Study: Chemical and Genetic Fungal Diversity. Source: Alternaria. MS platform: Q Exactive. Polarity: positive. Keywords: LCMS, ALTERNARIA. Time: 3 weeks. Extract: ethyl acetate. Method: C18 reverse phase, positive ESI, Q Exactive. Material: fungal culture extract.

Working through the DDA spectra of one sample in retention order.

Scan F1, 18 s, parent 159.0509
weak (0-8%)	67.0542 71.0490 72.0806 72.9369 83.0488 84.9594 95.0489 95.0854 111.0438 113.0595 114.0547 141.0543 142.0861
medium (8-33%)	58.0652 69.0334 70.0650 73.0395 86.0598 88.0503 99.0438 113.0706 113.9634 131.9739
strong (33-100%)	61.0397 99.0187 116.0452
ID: C4H7N4O3+; most likely C4H6N4O3 as [M+H]+. No structure assigned.
Structure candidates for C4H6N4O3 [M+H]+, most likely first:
  Allantoin, NC(=O)NC1N=C(O)N=C1O 0.45
  6-amino-5-nitroso-1,3-diazinane-2,4-dione, NC1NC(=O)NC(=O)C1N=O 0.06
  (5-hydroxy-2-oxo-1H-imidazol-3-yl)urea, NC(=O)Nn1cc(O)[nH]c1=O 0.04
  something else 0.45
Peaks:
  73.0395 = C2H5N2O+ (loss of C2H2N2O2)
  99.0187 = C3H3N2O2+ (loss of CH4N2O)
  116.0452 = C3H6N3O2+ (loss of HNCO)

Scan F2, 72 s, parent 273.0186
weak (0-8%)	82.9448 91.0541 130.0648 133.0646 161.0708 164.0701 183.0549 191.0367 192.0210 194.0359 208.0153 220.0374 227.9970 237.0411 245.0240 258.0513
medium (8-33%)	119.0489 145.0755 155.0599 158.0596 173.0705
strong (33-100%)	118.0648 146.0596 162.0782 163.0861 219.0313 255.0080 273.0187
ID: Composition C11H11Cl2N2O2+; not identified further.
Peaks:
  82.9448 = CHCl2+
  91.0541 = C7H7+
  118.0648 = C8H8N+
  119.0489 = C8H7O+
  130.0648 = C9H8N+
  133.0646 = C9H9O+
  145.0755 = C9H9N2+
  146.0596 = C9H8NO+
  155.0599 = C10H7N2+
  158.0596 = C10H8NO+
  161.0708 = C9H9N2O+
  162.0782 = C9H10N2O+•
  163.0861 = C9H11N2O+
  164.0701 = C9H10NO2+
  173.0705 = C10H9N2O+ (loss of CH2Cl2O)
  191.0367 = C10H8ClN2+ (loss of CH3ClO2)
  192.0210 = C10H7ClNO+ (loss of CH4ClNO)
  194.0359 = C10H9ClNO+ (loss of CH2ClNO)
  208.0153 = C10H7ClNO2+ (loss of CH4ClN)
  219.0313 = C11H8ClN2O+ (loss of H3ClO)
  227.9970 = C10H8Cl2NO+ (loss of CH3NO)
  237.0411 = C11H10ClN2O2+ (loss of HCl)
  245.0240 = C10H11Cl2N2O+ (loss of CO)
  255.0080 = C11H9Cl2N2O+ (loss of H2O)
  273.0187 = C11H11Cl2N2O2+ precursor

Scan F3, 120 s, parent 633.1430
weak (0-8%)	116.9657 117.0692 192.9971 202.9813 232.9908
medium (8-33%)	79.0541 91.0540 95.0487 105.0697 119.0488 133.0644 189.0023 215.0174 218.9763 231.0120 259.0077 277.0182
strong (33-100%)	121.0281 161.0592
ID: Formula C29H28O16 ([M+H]+), rings plus double bonds: 16. No structure assigned.
Peaks:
  79.0541 = C6H7+
  91.0540 = C7H7+
  95.0487 = C6H7O+
  105.0697 = C8H9+
  117.0692 = C9H9+
  119.0488 = C8H7O+
  121.0281 = C7H5O2+
  133.0644 = C9H9O+
  161.0592 = C10H9O2+
  189.0023 = C6H5O7+
  192.9971 = C5H5O8+
  215.0174 = C8H7O7+
  231.0120 = C8H7O8+
  259.0077 = C9H7O9+
  277.0182 = C9H9O10+

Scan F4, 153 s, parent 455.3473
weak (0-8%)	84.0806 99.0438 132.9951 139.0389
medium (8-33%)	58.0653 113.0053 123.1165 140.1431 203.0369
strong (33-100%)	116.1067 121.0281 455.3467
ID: Composition C25H47N2O5+; not identified further.
Peaks:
  58.0653 = C3H8N+
  84.0806 = C5H10N+
  99.0438 = C5H7O2+
  116.1067 = C6H14NO+
  121.0281 = C7H5O2+
  123.1165 = C9H15+
  139.0389 = C7H7O3+
  140.1431 = C9H18N+
  455.3467 = C25H47N2O5+ precursor

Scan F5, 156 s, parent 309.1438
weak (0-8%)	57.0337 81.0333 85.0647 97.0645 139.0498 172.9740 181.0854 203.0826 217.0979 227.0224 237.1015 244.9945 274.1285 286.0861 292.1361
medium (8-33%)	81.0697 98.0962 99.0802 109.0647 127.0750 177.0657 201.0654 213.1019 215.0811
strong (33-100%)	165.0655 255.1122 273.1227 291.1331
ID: C15H21N2O5+; most likely C15H20N2O5 as [M+H]+. No structure assigned.
Peaks:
  57.0337 = C3H5O+
  81.0333 = C5H5O+
  81.0697 = C6H9+
  85.0647 = C5H9O+
  97.0645 = C6H9O+
  98.0962 = C6H12N+
  99.0802 = C6H11O+
  109.0647 = C7H9O+
  127.0750 = C7H11O2+
  139.0498 = C6H7N2O2+
  165.0655 = C8H9N2O2+
  177.0657 = C9H9N2O2+
  181.0854 = C10H13O3+
  213.1019 = C13H13N2O+ (loss of C2H8O4)
  215.0811 = C12H11N2O2+ (loss of C3H10O3)
  237.1015 = C15H13N2O+ (loss of H8O4)
  255.1122 = C15H15N2O2+ (loss of 3 H2O)
  273.1227 = C15H17N2O3+ (loss of 2 H2O)
  291.1331 = C15H19N2O4+ (loss of H2O)

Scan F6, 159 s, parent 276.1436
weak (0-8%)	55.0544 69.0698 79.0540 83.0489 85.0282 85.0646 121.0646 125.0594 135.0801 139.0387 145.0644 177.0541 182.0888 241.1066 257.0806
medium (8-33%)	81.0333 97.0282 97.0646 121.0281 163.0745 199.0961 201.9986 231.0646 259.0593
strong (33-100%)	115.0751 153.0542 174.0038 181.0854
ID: C12H22NO6+; most likely C12H18O6 as [M+NH4]+. No structure assigned.
Peaks:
  55.0544 = C4H7+
  69.0698 = C5H9+
  79.0540 = C6H7+
  81.0333 = C5H5O+
  83.0489 = C5H7O+
  85.0282 = C4H5O2+
  85.0646 = C5H9O+
  97.0282 = C5H5O2+
  97.0646 = C6H9O+
  115.0751 = C6H11O2+
  121.0281 = C7H5O2+
  121.0646 = C8H9O+
  125.0594 = C7H9O2+
  135.0801 = C9H11O+
  139.0387 = C7H7O3+
  145.0644 = C10H9O+
  163.0745 = C10H11O2+
  177.0541 = C10H9O3+ (loss of C2H13NO3)
  181.0854 = C10H13O3+ (loss of C2H9NO3)
  199.0961 = C10H15O4+ (loss of C2H7NO2)
  241.1066 = C12H17O5+ (loss of H2O + NH3)

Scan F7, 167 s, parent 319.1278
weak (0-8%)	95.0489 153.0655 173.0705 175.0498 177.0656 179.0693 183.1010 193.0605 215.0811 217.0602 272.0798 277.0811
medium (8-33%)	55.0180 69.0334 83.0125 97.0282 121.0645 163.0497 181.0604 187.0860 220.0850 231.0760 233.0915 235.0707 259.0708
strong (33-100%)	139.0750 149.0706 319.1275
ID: Ion formula probably C16H19N2O5+.
Structure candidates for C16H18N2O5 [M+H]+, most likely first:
  N-[(2,5-dimethoxyphenyl)methyl]-2-methoxy-5-nitroaniline, COc1ccc(OC)c(CNc2cc([N+](=O)[O-])ccc2OC)c1 0.15
  something else 0.85
Peaks:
  55.0180 = C3H3O+
  69.0334 = C4H5O+
  83.0125 = C4H3O2+
  95.0489 = C6H7O+
  97.0282 = C5H5O2+
  121.0645 = C8H9O+
  139.0750 = C8H11O2+
  149.0706 = C8H9N2O+
  153.0655 = C7H9N2O2+
  163.0497 = C8H7N2O2+
  173.0705 = C10H9N2O+
  175.0498 = C9H7N2O2+
  177.0656 = C9H9N2O2+
  179.0693 = C10H11O3+
  181.0604 = C8H9N2O3+
  183.1010 = C10H15O3+
  187.0860 = C11H11N2O+
  193.0605 = C9H9N2O3+
  215.0811 = C12H11N2O2+
  217.0602 = C11H9N2O3+
  231.0760 = C12H11N2O3+ (loss of C4H8O2)
  233.0915 = C12H13N2O3+ (loss of C4H6O2)
  235.0707 = C11H11N2O4+ (loss of C5H8O)
  259.0708 = C13H11N2O4+ (loss of C3H8O)
  277.0811 = C13H13N2O5+ (loss of C3H6)
  319.1275 = C16H19N2O5+ precursor

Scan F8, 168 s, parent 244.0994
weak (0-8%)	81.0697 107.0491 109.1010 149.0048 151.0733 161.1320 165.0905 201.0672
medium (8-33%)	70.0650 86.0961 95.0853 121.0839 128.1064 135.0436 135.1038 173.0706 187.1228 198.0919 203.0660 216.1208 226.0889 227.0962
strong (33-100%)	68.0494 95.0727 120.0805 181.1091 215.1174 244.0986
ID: Formula C11H17NO3S ([M+H]+), rings plus double bonds: 4. No structure assigned.
Peaks:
  68.0494 = C4H6N+
  70.0650 = C4H8N+
  81.0697 = C6H9+
  86.0961 = C5H12N+
  95.0853 = C7H11+
  107.0491 = C7H7O+
  109.1010 = C8H13+
  120.0805 = C8H10N+
  128.1064 = C7H14NO+
  135.0436 = C8H7O2+
  135.1038 = C9H13N+•
  149.0048 = C8H5OS+ (loss of C3H13NO2)
  165.0905 = C10H13O2+ (loss of CH5NOS)
  181.1091 = C10H15NO2+•
  226.0889 = C11H16NO2S+ (loss of H2O)
  227.0962 = C11H17NO2S+•
  244.0986 = C11H18NO3S+ precursor

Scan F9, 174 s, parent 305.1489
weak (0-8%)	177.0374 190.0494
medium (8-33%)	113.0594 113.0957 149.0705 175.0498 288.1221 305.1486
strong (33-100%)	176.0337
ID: Ion formula probably C16H21N2O4+.
Peaks:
  113.0594 = C6H9O2+
  113.0957 = C7H13O+
  149.0705 = C8H9N2O+
  175.0498 = C9H7N2O2+
  176.0337 = C9H6NO3+
  190.0494 = C10H8NO3+
  288.1221 = C16H18NO4+ (loss of NH3)
  305.1486 = C16H21N2O4+ precursor

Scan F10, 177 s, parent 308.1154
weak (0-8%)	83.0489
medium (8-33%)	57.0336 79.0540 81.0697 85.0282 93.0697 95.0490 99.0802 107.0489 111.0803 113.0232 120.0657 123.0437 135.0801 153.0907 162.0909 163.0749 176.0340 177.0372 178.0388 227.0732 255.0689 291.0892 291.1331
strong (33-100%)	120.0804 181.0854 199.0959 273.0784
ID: Composition C12H22NO6S+; not identified further.
Peaks:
  57.0336 = C3H5O+
  79.0540 = C6H7+
  81.0697 = C6H9+
  83.0489 = C5H7O+
  85.0282 = C4H5O2+
  93.0697 = C7H9+
  95.0490 = C6H7O+
  99.0802 = C6H11O+
  107.0489 = C7H7O+
  111.0803 = C7H11O+
  113.0232 = C5H5O3+
  123.0437 = C7H7O2+
  135.0801 = C9H11O+
  153.0907 = C9H13O2+
  162.0909 = C10H12NO+
  163.0749 = C10H11O2+
  176.0340 = C9H6NO3+
  177.0372 = C10H9OS+
  181.0854 = C10H13O3+
  199.0959 = C10H15O4+
  227.0732 = C11H15O3S+ (loss of CH7NO3)
  255.0689 = C12H15O4S+ (loss of 2 H2O + NH3)
  273.0784 = C12H17O5S+ (loss of H2O + NH3)
  291.0892 = C12H19O6S+ (loss of NH3)

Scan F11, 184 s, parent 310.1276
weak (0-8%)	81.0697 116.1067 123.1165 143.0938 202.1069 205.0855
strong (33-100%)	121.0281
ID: Composition C15H20NO6+; not identified further.
Peaks:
  81.0697 = C6H9+
  116.1067 = C6H14NO+
  121.0281 = C7H5O2+
  123.1165 = C9H15+
  202.1069 = C9H16NO4+
  205.0855 = C12H13O3+

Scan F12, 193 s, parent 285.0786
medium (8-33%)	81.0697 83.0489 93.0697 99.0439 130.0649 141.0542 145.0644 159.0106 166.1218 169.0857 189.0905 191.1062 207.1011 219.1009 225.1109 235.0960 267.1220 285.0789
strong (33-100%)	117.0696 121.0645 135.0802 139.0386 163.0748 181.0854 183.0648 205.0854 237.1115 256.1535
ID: Composition C13H17O5S+; not identified further.
Peaks:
  81.0697 = C6H9+
  83.0489 = C5H7O+
  93.0697 = C7H9+
  99.0439 = C5H7O2+
  117.0696 = C9H9+
  121.0645 = C8H9O+
  135.0802 = C9H11O+
  139.0386 = C7H7O3+
  141.0542 = C7H9O3+
  145.0644 = C10H9O+
  159.0106 = C6H7O3S+
  163.0748 = C10H11O2+
  169.0857 = C9H13O3+
  181.0854 = C10H13O3+
  183.0648 = C9H11O4+
  189.0905 = C12H13O2+ (loss of CH4O3S)
  191.1062 = C12H15O2+ (loss of CH2O3S)
  205.0854 = C12H13O3+ (loss of CH4O2S)
  207.1011 = C12H15O3+ (loss of CH2O2S)
  219.1009 = C13H15O3+ (loss of H2O2S)
  225.1109 = C12H17O4+ (loss of COS)
  235.0960 = C13H15O4+ (loss of H2OS)
  237.1115 = C13H17O4+ (loss of OS)
  285.0789 = C13H17O5S+ precursor
